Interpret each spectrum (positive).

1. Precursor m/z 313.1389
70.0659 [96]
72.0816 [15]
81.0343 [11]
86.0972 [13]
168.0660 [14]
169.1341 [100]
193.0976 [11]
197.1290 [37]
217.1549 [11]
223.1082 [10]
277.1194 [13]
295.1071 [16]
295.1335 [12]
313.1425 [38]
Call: Tentative composition C14H21N2O6+. Another ion of the same compound would help confirm this. tR 399 s.

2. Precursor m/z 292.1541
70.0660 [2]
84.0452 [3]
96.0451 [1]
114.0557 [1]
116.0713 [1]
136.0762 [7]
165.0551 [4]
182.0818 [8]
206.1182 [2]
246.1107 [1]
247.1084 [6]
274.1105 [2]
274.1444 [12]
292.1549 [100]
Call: Ion C16H22NO4+, likely [M+H]+ of C16H21NO4; structure open. tR 400 s.
Chance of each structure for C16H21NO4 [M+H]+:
- CCCCC=CC(=O)NC(Cc1ccc(O)cc1)C(=O)O (in silico), p=0.17
- O=C(NC(Cc1ccc(O)cc1)C(=O)O)C1CCCCC1, p=0.09
- not listed, p=0.74

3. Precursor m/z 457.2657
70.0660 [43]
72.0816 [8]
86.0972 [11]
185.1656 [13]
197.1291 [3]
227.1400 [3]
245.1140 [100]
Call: Ion formula C21H37N4O7+; adduct and structure open. Likely class: Polypeptides. tR 400 s.

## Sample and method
Source given for the study: cereal vinegar sediment (food)
MS platform: Q Exactive HF-X
Study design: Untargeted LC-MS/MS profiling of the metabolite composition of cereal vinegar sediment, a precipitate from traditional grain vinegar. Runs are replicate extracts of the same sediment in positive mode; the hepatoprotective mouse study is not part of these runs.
This injection: material: cereal vinegar sediment; extract: 80% methanol; method: positive mode, HSS T3, Q Exactive HF-X
Project: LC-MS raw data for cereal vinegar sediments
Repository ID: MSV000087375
